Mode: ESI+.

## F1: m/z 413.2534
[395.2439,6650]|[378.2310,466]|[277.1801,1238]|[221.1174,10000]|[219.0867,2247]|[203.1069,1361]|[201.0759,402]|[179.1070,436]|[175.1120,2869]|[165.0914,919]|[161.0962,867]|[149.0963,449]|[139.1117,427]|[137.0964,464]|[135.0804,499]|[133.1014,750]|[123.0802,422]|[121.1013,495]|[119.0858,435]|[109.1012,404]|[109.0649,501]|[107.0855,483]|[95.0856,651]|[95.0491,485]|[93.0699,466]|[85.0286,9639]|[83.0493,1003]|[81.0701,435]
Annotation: Best ion formula, uncertain: C22H37O7+. Confidence 0.80. RT 8.6 min.
Assigned peaks: m/z 81.0701 C6H9+; m/z 83.0493 C5H7O+; m/z 85.0286 C4H5O2+; m/z 93.0699 C7H9+; m/z 95.0491 C6H7O+; m/z 95.0856 C7H11+; m/z 107.0855 C8H11+; m/z 109.0649 C7H9O+; m/z 109.1012 C8H13+; m/z 119.0858 C9H11+; m/z 121.1013 C9H13+; m/z 123.0802 C8H11O+; m/z 133.1014 C10H13+; m/z 135.0804 C9H11O+; m/z 137.0964 C9H13O+; m/z 139.1117 C9H15O+; m/z 149.0963 C10H13O+; m/z 161.0962 C11H13O+; m/z 165.0914 C10H13O2+; m/z 175.1120 C12H15O+; m/z 179.1070 C11H15O2+; m/z 201.0759 C9H13O5+; m/z 203.1069 C13H15O2+; m/z 219.0867 C9H15O6+; m/z 221.1174 C13H17O3+; m/z 277.1801 C17H25O3+; m/z 395.2439 C22H35O6+ (loss of H2O)

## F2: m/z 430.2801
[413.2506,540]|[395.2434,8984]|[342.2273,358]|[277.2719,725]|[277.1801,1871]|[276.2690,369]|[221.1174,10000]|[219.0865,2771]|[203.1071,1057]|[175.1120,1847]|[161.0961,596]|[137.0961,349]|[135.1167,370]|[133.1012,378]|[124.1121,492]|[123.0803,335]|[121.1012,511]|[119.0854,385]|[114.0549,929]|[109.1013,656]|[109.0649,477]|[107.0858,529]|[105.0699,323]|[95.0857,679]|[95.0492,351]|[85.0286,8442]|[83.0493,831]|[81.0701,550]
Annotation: The ion is C22H40NO7+. Confidence 0.91. RT 8.6 min.
Assigned peaks: m/z 81.0701 C6H9+; m/z 83.0493 C5H7O+; m/z 85.0286 C4H5O2+; m/z 95.0857 C7H11+; m/z 107.0858 C8H11+; m/z 109.0649 C7H9O+; m/z 109.1013 C8H13+; m/z 121.1012 C9H13+; m/z 161.0961 C11H13O+; m/z 175.1120 C12H15O+; m/z 203.1071 C13H15O2+; m/z 219.0865 C9H15O6+; m/z 221.1174 C13H17O3+; m/z 395.2434 C22H35O6+ (loss of H2O + NH3)

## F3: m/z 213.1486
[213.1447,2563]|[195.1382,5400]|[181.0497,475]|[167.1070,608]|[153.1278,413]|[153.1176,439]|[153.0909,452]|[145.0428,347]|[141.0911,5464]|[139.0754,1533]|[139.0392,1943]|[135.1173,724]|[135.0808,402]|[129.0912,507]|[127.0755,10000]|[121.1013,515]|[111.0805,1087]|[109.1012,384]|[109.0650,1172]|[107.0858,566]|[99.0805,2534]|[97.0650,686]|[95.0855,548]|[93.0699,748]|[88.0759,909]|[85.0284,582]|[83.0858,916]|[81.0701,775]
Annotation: The ion is C12H21O3+. Confidence 1.00. RT 8.6 min.
Assigned peaks: m/z 81.0701 C6H9+; m/z 83.0858 C6H11+; m/z 85.0284 C4H5O2+; m/z 93.0699 C7H9+; m/z 95.0855 C7H11+; m/z 97.0650 C6H9O+; m/z 99.0805 C6H11O+; m/z 107.0858 C8H11+; m/z 109.0650 C7H9O+; m/z 111.0805 C7H11O+; m/z 121.1013 C9H13+ (loss of C3H8O3); m/z 127.0755 C7H11O2+ (loss of C5H10O); m/z 129.0912 C7H13O2+ (loss of C5H8O); m/z 135.0808 C9H11O+ (loss of C3H10O2); m/z 135.1173 C10H15+ (loss of C2H6O3); m/z 139.0754 C8H11O2+ (loss of C4H10O); m/z 141.0911 C8H13O2+ (loss of C4H8O); m/z 153.0909 C9H13O2+ (loss of C3H8O); m/z 153.1278 C10H17O+ (loss of C2H4O2); m/z 167.1070 C10H15O2+ (loss of C2H6O); m/z 195.1382 C12H19O2+ (loss of H2O)

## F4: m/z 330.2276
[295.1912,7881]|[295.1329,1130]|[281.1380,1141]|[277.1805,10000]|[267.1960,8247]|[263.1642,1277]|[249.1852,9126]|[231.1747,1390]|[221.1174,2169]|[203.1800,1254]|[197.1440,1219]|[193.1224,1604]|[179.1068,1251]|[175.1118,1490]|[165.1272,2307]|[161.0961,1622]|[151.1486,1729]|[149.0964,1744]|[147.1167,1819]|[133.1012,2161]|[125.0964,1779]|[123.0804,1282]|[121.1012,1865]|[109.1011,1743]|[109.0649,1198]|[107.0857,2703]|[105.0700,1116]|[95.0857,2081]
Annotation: Likely formula C17H28O5 ([M+NH4]+, ion C17H32NO5+). Confidence 0.97. RT 8.6 min.
Assigned peaks: m/z 95.0857 C7H11+; m/z 105.0700 C8H9+; m/z 107.0857 C8H11+; m/z 109.0649 C7H9O+; m/z 109.1011 C8H13+; m/z 121.1012 C9H13+; m/z 123.0804 C8H11O+; m/z 125.0964 C8H13O+; m/z 133.1012 C10H13+; m/z 147.1167 C11H15+; m/z 149.0964 C10H13O+; m/z 151.1486 C11H19+; m/z 161.0961 C11H13O+; m/z 165.1272 C11H17O+; m/z 175.1118 C12H15O+; m/z 179.1068 C11H15O2+; m/z 203.1800 C15H23+; m/z 231.1747 C16H23O+ (loss of CH9NO4); m/z 249.1852 C16H25O2+ (loss of CH7NO3); m/z 263.1642 C16H23O3+ (loss of CH9NO2); m/z 267.1960 C16H27O3+ (loss of CH5NO2); m/z 277.1805 C17H25O3+ (loss of 2 H2O + NH3); m/z 295.1912 C17H27O4+ (loss of H2O + NH3)

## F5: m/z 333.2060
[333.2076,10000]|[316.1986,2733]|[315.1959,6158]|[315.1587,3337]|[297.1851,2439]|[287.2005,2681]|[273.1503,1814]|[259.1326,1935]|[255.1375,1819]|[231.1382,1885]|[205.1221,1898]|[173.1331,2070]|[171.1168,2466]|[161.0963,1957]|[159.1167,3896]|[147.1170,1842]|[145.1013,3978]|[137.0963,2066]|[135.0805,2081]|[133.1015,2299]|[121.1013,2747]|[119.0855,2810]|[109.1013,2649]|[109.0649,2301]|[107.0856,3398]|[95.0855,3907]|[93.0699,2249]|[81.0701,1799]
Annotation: The ion is C20H29O4+. Confidence 1.00. RT 8.7 min.
Assigned peaks: m/z 81.0701 C6H9+; m/z 93.0699 C7H9+; m/z 95.0855 C7H11+; m/z 107.0856 C8H11+; m/z 109.0649 C7H9O+; m/z 109.1013 C8H13+; m/z 119.0855 C9H11+; m/z 121.1013 C9H13+; m/z 133.1015 C10H13+; m/z 135.0805 C9H11O+; m/z 137.0963 C9H13O+; m/z 145.1013 C11H13+; m/z 147.1170 C11H15+; m/z 159.1167 C12H15+; m/z 161.0963 C11H13O+; m/z 171.1168 C13H15+; m/z 173.1331 C13H17+; m/z 205.1221 C13H17O2+; m/z 231.1382 C15H19O2+; m/z 255.1375 C17H19O2+ (loss of C3H10O2); m/z 259.1326 C16H19O3+ (loss of C4H10O); m/z 287.2005 C19H27O2+ (loss of CH2O2); m/z 297.1851 C20H25O2+ (loss of 2 H2O); m/z 315.1959 C20H27O3+ (loss of H2O); m/z 333.2076 C20H29O4+ (precursor)

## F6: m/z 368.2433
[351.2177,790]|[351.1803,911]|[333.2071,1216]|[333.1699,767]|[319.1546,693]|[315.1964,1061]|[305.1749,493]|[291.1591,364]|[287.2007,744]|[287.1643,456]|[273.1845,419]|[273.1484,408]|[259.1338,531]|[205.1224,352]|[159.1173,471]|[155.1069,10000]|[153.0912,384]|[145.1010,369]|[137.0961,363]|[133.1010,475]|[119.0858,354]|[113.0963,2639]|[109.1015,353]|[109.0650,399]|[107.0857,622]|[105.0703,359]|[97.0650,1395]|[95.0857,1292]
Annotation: The ion is C20H34NO5+. Confidence 1.00. RT 8.7 min.
Assigned peaks: m/z 95.0857 C7H11+; m/z 97.0650 C6H9O+; m/z 107.0857 C8H11+; m/z 113.0963 C7H13O+; m/z 133.1010 C10H13+; m/z 155.1069 C9H15O2+; m/z 159.1173 C12H15+; m/z 273.1484 C17H21O3+ (loss of C3H13NO2); m/z 273.1845 C18H25O2+ (loss of C2H9NO3); m/z 287.1643 C18H23O3+ (loss of C2H11NO2); m/z 287.2007 C19H27O2+ (loss of CH7NO3); m/z 305.1749 C18H25O4+ (loss of C2H9NO); m/z 315.1964 C20H27O3+ (loss of 2 H2O + NH3); m/z 333.2071 C20H29O4+ (loss of H2O + NH3); m/z 351.2177 C20H31O5+ (loss of NH3)

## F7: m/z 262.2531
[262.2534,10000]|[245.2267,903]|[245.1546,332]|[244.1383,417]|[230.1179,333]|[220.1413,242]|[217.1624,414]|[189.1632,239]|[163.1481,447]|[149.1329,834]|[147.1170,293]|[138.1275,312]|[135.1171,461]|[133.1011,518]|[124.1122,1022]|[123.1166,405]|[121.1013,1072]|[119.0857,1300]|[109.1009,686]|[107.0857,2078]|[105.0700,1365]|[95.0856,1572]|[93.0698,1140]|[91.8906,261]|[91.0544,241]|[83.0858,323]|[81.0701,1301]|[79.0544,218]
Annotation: The ion is C18H32N+. Confidence 1.00. RT 8.8 min.
Assigned peaks: m/z 79.0544 C6H7+; m/z 81.0701 C6H9+; m/z 83.0858 C6H11+; m/z 91.0544 C7H7+; m/z 93.0698 C7H9+; m/z 95.0856 C7H11+; m/z 105.0700 C8H9+; m/z 107.0857 C8H11+; m/z 109.1009 C8H13+; m/z 119.0857 C9H11+; m/z 121.1013 C9H13+; m/z 123.1166 C9H15+; m/z 124.1122 C8H14N+; m/z 133.1011 C10H13+; m/z 135.1171 C10H15+; m/z 138.1275 C9H16N+; m/z 147.1170 C11H15+; m/z 149.1329 C11H17+; m/z 163.1481 C12H19+ (loss of C6H13N); m/z 189.1632 C14H21+ (loss of C4H11N); m/z 245.2267 C18H29+ (loss of NH3); m/z 262.2534 C18H32N+ (precursor)

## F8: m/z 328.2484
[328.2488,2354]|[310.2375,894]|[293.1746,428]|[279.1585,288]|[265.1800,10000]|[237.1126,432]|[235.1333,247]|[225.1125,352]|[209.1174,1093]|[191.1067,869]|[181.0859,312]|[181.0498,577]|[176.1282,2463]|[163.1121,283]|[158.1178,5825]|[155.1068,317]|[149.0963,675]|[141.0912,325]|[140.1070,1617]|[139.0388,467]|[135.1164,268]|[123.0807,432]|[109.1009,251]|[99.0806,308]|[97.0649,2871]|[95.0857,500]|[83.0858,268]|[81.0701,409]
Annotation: The ion is C18H34NO4+. Confidence 1.00. RT 8.9 min.
Assigned peaks: m/z 81.0701 C6H9+; m/z 95.0857 C7H11+; m/z 97.0649 C6H9O+; m/z 123.0807 C8H11O+; m/z 139.0388 C7H7O3+; m/z 140.1070 C8H14NO+; m/z 149.0963 C10H13O+; m/z 158.1178 C8H16NO2+; m/z 176.1282 C8H18NO3+; m/z 265.1800 C16H25O3+ (loss of C2H9NO); m/z 310.2375 C18H32NO3+ (loss of H2O); m/z 328.2488 C18H34NO4+ (precursor)

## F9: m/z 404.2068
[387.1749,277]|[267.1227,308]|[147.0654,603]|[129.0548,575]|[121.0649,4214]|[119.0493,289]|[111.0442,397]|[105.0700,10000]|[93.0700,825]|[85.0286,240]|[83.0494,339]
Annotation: Likely formula C22H26O6 ([M+NH4]+, ion C22H30NO6+). Confidence 0.96. RT 8.9 min.
Candidates for C22H26O6 [M+NH4]+, with the chance of each: 47% Cc1ccc(C2OC3COC(c4ccc(C)cc4)OC3C(C(O)CO)O2)cc1; 9% Cc1ccc(C2OCC(C(O)C(O)C3COC(c4ccc(C)cc4)O3)O2)cc1; 4% Cc1ccccc1C1OC2COC(c3ccccc3C)OC2C(C(O)CO)O1; 3% Cc1ccc(C2OCC(C3OC(c4ccc(C)cc4)OC3C(O)CO)O2)cc1; 37% other
Assigned peaks: m/z 93.0700 C7H9+; m/z 105.0700 C8H9+; m/z 121.0649 C8H9O+; m/z 129.0548 C6H9O3+; m/z 147.0654 C6H11O4+

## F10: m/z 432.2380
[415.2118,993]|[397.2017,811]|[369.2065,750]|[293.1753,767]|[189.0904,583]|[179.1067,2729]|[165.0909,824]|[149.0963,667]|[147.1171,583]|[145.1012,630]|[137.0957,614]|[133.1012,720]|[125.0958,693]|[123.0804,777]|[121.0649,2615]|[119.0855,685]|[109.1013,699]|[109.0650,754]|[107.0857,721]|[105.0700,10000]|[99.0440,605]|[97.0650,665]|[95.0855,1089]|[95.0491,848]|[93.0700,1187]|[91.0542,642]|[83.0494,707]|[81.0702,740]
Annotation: The ion is C24H34NO6+. Confidence 0.97. RT 8.9 min.
Assigned peaks: m/z 81.0702 C6H9+; m/z 83.0494 C5H7O+; m/z 91.0542 C7H7+; m/z 93.0700 C7H9+; m/z 95.0491 C6H7O+; m/z 95.0855 C7H11+; m/z 97.0650 C6H9O+; m/z 99.0440 C5H7O2+; m/z 105.0700 C8H9+; m/z 107.0857 C8H11+; m/z 109.0650 C7H9O+; m/z 109.1013 C8H13+; m/z 119.0855 C9H11+; m/z 121.0649 C8H9O+; m/z 123.0804 C8H11O+; m/z 125.0958 C8H13O+; m/z 133.1012 C10H13+; m/z 137.0957 C9H13O+; m/z 145.1012 C11H13+; m/z 147.1171 C11H15+; m/z 149.0963 C10H13O+; m/z 165.0909 C10H13O2+; m/z 179.1067 C11H15O2+; m/z 189.0904 C12H13O2+; m/z 293.1753 C17H25O4+; m/z 369.2065 C23H29O4+ (loss of CH5NO2); m/z 397.2017 C24H29O5+ (loss of H2O + NH3); m/z 415.2118 C24H31O6+ (loss of NH3)

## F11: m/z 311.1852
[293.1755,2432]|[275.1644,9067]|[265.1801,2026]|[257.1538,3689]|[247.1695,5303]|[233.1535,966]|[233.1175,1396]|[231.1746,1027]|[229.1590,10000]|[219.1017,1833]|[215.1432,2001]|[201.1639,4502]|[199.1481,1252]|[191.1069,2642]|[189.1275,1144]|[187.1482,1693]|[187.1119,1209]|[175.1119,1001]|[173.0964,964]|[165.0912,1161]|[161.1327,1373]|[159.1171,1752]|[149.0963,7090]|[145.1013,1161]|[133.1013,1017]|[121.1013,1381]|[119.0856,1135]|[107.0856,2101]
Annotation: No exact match. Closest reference: 5,8-Dihydroxy-3,5,8-trimethyl-4a,5,6,7,7a,8,9,9a-octahydroazuleno[6,5-b]furan-2(4H)-one, CC1=C2CC3C(CCC3(C)O)C(C)(O)CC2OC1=O ([M+H]+ 267.1591), shifted by +44.0262 (+C2H4O). Ion C17H27O5+, neutral C17H26O5. The scaffold is a hypothesis. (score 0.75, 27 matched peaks). RT 9.0 min.
Assigned peaks: m/z 107.0856 C8H11+; m/z 119.0856 C9H11+; m/z 121.1013 C9H13+; m/z 133.1013 C10H13+; m/z 145.1013 C11H13+; m/z 149.0963 C10H13O+; m/z 159.1171 C12H15+; m/z 161.1327 C12H17+; m/z 175.1119 C12H15O+; m/z 187.1482 C14H19+; m/z 189.1275 C13H17O+; m/z 191.1069 C12H15O2+; m/z 215.1432 C15H19O+ (loss of C2H8O4); m/z 229.1590 C16H21O+ (loss of CH6O4); m/z 231.1746 C16H23O+ (loss of CH4O4); m/z 233.1175 C14H17O3+ (loss of C3H10O2); m/z 233.1535 C15H21O2+ (loss of C2H6O3); m/z 247.1695 C16H23O2+ (loss of CH2O2 + H2O); m/z 257.1538 C17H21O2+ (loss of 3 H2O); m/z 275.1644 C17H23O3+ (loss of 2 H2O); m/z 293.1755 C17H25O4+ (loss of H2O)

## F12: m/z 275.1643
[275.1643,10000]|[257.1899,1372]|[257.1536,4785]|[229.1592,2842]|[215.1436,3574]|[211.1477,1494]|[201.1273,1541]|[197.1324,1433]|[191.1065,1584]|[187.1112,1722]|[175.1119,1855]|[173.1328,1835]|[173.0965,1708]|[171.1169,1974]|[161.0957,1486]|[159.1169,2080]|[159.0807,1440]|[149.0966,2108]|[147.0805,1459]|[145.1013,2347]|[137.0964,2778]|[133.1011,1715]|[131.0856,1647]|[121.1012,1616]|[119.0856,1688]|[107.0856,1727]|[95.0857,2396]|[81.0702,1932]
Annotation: The ion is C17H23O3+. Confidence 1.00. May be an in-source fragment of F11. RT 9.0 min.
Assigned peaks: m/z 81.0702 C6H9+; m/z 95.0857 C7H11+; m/z 107.0856 C8H11+; m/z 119.0856 C9H11+; m/z 121.1012 C9H13+; m/z 131.0856 C10H11+; m/z 133.1011 C10H13+; m/z 137.0964 C9H13O+; m/z 145.1013 C11H13+; m/z 147.0805 C10H11O+; m/z 149.0966 C10H13O+; m/z 159.0807 C11H11O+; m/z 159.1169 C12H15+; m/z 161.0957 C11H13O+; m/z 171.1169 C13H15+; m/z 173.0965 C12H13O+; m/z 173.1328 C13H17+; m/z 175.1119 C12H15O+; m/z 187.1112 C13H15O+ (loss of C4H8O2); m/z 191.1065 C12H15O2+ (loss of C5H8O); m/z 197.1324 C15H17+ (loss of C2H6O3); m/z 201.1273 C14H17O+ (loss of C3H6O2); m/z 211.1477 C16H19+ (loss of CH2O2 + H2O); m/z 215.1436 C15H19O+ (loss of C2H4O2); m/z 229.1592 C16H21O+ (loss of CH2O2); m/z 257.1536 C17H21O2+ (loss of H2O); m/z 275.1643 C17H23O3+ (precursor)

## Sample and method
Source given for the study: Ocean Environmental Samples
Instrument: Q Exactive
Method: Q Exactive
Setting: ocean, CCE P2107 cruise
Project: 220420 CCEP2107JA EnvMetabOrbi
Keywords: Ocean
Repository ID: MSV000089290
